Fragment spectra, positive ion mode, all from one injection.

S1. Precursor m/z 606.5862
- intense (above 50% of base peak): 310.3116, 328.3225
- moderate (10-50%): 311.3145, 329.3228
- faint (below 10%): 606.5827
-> Unassigned. Observed at 8.7 min.

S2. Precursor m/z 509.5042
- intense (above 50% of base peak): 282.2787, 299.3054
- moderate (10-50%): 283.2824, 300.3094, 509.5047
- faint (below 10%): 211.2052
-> Likely formula C32H64N2O2 ([M+H]+, ion C32H65N2O2+). Class: Fatty Acyls. Observed at 6.4 min.
Peaks: 509.5047 C32H65N2O2+ (precursor) | 299.3054 C18H39N2O+ | 282.2787 C18H36NO+ | 211.2052 C14H27O+
Candidates for C32H64N2O2 [M+H]+, with the chance of each: N-[4-(tetradecanoylamino)butyl]tetradecanamide, CCCCCCCCCCCCCC(=O)NCCCCNC(=O)CCCCCCCCCCCCC 49% | none of these 51%

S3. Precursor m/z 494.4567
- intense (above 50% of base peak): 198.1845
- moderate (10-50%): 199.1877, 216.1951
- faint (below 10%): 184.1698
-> Best ion formula, uncertain: C31H60NO3+. Observed at 7.3 min.
Peaks: 216.1951 C12H26NO2+ | 198.1845 C12H24NO+ | 184.1698 C11H22NO+

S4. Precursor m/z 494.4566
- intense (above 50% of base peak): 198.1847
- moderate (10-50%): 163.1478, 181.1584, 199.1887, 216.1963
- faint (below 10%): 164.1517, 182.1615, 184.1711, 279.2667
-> Best ion formula, uncertain: C31H60NO3+. Observed at 7.1 min.
Peaks: 216.1963 C12H26NO2+ | 198.1847 C12H24NO+ | 181.1584 C12H21O+ | 163.1478 C12H19+

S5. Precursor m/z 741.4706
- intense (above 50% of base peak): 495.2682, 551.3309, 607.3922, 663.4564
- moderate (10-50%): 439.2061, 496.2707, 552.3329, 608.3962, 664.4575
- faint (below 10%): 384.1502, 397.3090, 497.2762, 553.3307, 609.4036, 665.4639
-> Unknown. Observed at 7.7 min.

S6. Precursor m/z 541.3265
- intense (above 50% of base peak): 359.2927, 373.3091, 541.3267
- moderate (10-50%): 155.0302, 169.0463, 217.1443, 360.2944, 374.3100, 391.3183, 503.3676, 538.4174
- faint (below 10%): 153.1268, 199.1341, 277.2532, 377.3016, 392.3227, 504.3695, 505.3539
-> Unknown. Observed at 6.2 min.

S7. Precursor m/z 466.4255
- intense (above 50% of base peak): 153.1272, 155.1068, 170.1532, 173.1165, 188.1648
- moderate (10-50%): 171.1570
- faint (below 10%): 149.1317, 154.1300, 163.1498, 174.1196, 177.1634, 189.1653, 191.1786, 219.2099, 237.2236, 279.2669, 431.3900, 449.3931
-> Composition C29H56NO3+; not identified further. Observed at 6.4 min.
Peaks: 279.2669 C19H35O+ | 219.2099 C16H27+ | 191.1786 C14H23+ | 188.1648 C10H22NO2+ | 177.1634 C13H21+ | 173.1165 C9H17O3+ | 170.1532 C10H20NO+ | 155.1068 C9H15O2+ | 153.1272 C10H17O+

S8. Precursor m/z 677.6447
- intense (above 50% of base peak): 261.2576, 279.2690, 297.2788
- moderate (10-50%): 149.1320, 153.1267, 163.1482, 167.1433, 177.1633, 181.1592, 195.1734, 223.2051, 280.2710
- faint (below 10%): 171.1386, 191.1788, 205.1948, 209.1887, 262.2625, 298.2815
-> Composition C44H85O4+; not identified further. Observed at 6.7 min.
Peaks: 297.2788 C19H37O2+ | 279.2690 C19H35O+ | 261.2576 C19H33+ | 223.2051 C15H27O+ | 209.1887 C14H25O+ | 205.1948 C15H25+ | 195.1734 C13H23O+ | 191.1788 C14H23+ | 181.1592 C12H21O+ | 177.1633 C13H21+ | 167.1433 C11H19O+ | 163.1482 C12H19+ | 153.1267 C10H17O+
Candidates for C44H84O4 [M+H]+, with the chance of each: 9-[(Z)-nonadec-9-enoyl]oxypentacosanoic acid, CCCCCCCCCC=CCCCCCCCC(=O)OC(CCCCCCCCCCCCCCCC)CCCCCCCC(=O)O 7% | none of these 93%

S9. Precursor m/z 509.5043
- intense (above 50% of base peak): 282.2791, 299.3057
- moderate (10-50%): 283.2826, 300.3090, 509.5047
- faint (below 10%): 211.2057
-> Likely formula C32H64N2O2 ([M+H]+, ion C32H65N2O2+). Observed at 6.5 min.
Peaks: 509.5047 C32H65N2O2+ (precursor) | 299.3057 C18H39N2O+ | 282.2791 C18H36NO+ | 211.2057 C14H27O+
Candidates for C32H64N2O2 [M+H]+, with the chance of each: N-[4-(tetradecanoylamino)butyl]tetradecanamide, CCCCCCCCCCCCCC(=O)NCCCCNC(=O)CCCCCCCCCCCCC 49% | none of these 51%

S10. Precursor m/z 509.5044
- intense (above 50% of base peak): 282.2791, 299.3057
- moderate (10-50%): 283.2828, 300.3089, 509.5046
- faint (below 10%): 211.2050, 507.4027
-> Likely formula C32H64N2O2 ([M+H]+, ion C32H65N2O2+). Observed at 6.5 min.
Peaks: 509.5046 C32H65N2O2+ (precursor) | 299.3057 C18H39N2O+ | 282.2791 C18H36NO+ | 211.2050 C14H27O+
Candidates for C32H64N2O2 [M+H]+, with the chance of each: N-[4-(tetradecanoylamino)butyl]tetradecanamide, CCCCCCCCCCCCCC(=O)NCCCCNC(=O)CCCCCCCCCCCCC 49% | none of these 51%

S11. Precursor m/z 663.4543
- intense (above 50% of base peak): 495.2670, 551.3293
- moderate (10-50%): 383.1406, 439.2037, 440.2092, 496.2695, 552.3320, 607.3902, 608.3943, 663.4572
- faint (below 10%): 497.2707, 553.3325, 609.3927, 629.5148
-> Tris(2,4-di-tert-butylphenyl)phosphate, C42H63O4P, [M+H]+, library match (level 2). SMILES CC(C)(C)c1ccc(OP(=O)(Oc2ccc(C(C)(C)C)cc2C(C)(C)C)Oc2ccc(C(C)(C)C)cc2C(C)(C)C)c(C(C)(C)C)c1. Observed at 7.8 min.
Peaks: 663.4572 C42H64O4P+ (precursor) | 607.3902 C38H56O4P+ (loss of C4H8) | 551.3293 C34H48O4P+ | 495.2670 C30H40O4P+ | 439.2037 C26H32O4P+ | 383.1406 C22H24O4P+

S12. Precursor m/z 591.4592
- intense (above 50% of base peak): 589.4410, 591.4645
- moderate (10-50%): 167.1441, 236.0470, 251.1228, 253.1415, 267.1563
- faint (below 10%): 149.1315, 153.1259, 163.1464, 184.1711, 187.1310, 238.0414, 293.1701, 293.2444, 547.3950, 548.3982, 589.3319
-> Not annotated. Observed at 7.2 min.

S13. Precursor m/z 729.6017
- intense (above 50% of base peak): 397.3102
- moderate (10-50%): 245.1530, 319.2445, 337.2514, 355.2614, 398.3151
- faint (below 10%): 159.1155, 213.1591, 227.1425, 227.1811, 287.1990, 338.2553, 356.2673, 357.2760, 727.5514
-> [M+H]+ of C46H80O6: CCCCCCCCC=CCCCCCCCCCCCC(=O)OC1CCC2(C)C(C1)CC(O)C1C2CC(O)C2(C)C(C(C)CCC(=O)O)CCC12, or an isomer much like it. Observed at 7.6 min.
Peaks: 397.3102 C27H41O2+ | 355.2614 C24H35O2+ | 337.2514 C24H33O+ | 287.1990 C19H27O2+ | 245.1530 C16H21O2+ | 227.1425 C16H19O+
Candidates for C46H80O6 [M+H]+, with the chance of each: CCCCCCCCC=CCCCCCCCCCCCC(=O)OC1CCC2(C)C(C1)CC(O)C1C2CC(O)C2(C)C(C(C)CCC(=O)O)CCC12 13% | none of these 87%

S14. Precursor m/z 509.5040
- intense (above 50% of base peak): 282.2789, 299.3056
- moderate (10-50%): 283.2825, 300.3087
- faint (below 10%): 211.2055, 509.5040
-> Likely formula C32H64N2O2 ([M+H]+, ion C32H65N2O2+). Observed at 6.5 min.
Peaks: 509.5040 C32H65N2O2+ (precursor) | 299.3056 C18H39N2O+ | 282.2789 C18H36NO+ | 211.2055 C14H27O+
Candidates for C32H64N2O2 [M+H]+, with the chance of each: N-[4-(tetradecanoylamino)butyl]tetradecanamide, CCCCCCCCCCCCCC(=O)NCCCCNC(=O)CCCCCCCCCCCCC 49% | none of these 51%

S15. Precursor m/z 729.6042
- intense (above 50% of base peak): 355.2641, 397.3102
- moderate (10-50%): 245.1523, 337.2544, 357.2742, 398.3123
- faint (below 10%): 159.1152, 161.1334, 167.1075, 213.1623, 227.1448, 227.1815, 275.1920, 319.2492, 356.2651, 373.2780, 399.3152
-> [M+H]+ of C46H80O6: CCCCCCCCC=CCCCCCCCCCCCC(=O)OC1CCC2(C)C(C1)CC(O)C1C2CC(O)C2(C)C(C(C)CCC(=O)O)CCC12, or an isomer much like it. Observed at 7.5 min.
Peaks: 397.3102 C27H41O2+ | 355.2641 C24H35O2+ | 245.1523 C16H21O2+
Candidates for C46H80O6 [M+H]+, with the chance of each: CCCCCCCCC=CCCCCCCCCCCCC(=O)OC1CCC2(C)C(C1)CC(O)C1C2CC(O)C2(C)C(C(C)CCC(=O)O)CCC12 13% | none of these 87%

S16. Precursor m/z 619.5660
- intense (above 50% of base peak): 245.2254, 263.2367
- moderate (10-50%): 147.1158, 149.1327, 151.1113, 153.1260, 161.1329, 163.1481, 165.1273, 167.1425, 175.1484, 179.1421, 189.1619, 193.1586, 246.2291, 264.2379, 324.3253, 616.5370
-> Level 3: C40H74O4 | [M+H]+ | *OC(CC=CCCCCCCCC(=O)O)CCCCCC with * = one 22:1 acyl chain or isomer. Observed at 9.9 min.
Peaks: 263.2367 C18H31O+ | 245.2254 C18H29+ | 179.1421 C12H19O+ | 175.1484 C13H19+ | 165.1273 C11H17O+ | 163.1481 C12H19+ | 161.1329 C12H17+ | 151.1113 C10H15O+ | 147.1158 C11H15+

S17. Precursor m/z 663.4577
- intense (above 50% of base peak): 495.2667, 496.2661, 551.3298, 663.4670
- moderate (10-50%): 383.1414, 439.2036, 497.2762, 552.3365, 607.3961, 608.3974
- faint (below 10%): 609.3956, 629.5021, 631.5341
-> C42H63O4P, seen as [M+H]+. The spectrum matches Tris(2,4-di-tert-butylphenyl)phosphate, CC(C)(C)c1ccc(OP(=O)(Oc2ccc(C(C)(C)C)cc2C(C)(C)C)Oc2ccc(C(C)(C)C)cc2C(C)(C)C)c(C(C)(C)C)c1 (MSI level 2). Observed at 7.7 min.
Peaks: 608.3974 C38H57O4P+• | 552.3365 C34H49O4P+• | 551.3298 C34H48O4P+ | 495.2667 C30H40O4P+ | 439.2036 C26H32O4P+ | 383.1414 C22H24O4P+

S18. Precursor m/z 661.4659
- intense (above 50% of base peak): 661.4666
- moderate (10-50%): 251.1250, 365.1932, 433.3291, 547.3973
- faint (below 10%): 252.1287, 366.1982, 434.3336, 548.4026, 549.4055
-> Likely formula C37H66O8 ([M+Na]+, ion C37H66NaO8+). Observed at 6.8 min.
Peaks: 661.4666 C37H66NaO8+ (precursor) | 365.1932 C18H30NaO6+ | 251.1250 C12H20NaO4+

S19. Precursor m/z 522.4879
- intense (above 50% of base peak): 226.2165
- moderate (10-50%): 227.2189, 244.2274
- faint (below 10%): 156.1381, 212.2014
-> Best ion formula, uncertain: C33H64NO3+. Observed at 7.2 min.
Peaks: 244.2274 C14H30NO2+ | 226.2165 C14H28NO+

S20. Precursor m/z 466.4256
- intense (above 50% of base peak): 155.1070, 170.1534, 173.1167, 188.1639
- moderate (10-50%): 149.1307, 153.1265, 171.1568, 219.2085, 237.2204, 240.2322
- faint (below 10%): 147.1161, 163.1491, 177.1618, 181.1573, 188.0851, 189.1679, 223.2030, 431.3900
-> Composition C29H56NO3+; not identified further. Observed at 6.2 min.
Peaks: 240.2322 C15H30NO+ | 237.2204 C16H29O+ | 188.1639 C10H22NO2+ | 173.1167 C9H17O3+ | 170.1534 C10H20NO+ | 155.1070 C9H15O2+ | 153.1265 C10H17O+ | 147.1161 C11H15+

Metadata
MS platform: maXis
Study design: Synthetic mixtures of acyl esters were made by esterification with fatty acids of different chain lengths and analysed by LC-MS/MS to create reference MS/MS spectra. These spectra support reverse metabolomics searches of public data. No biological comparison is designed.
Method: LC-MS/MS, maXis Q-ToF, positive mode
Run type: standard
Material: synthetic acyl ester mixture with fatty acid C19:1
Data set: Synthetic mixtures of acyl esters
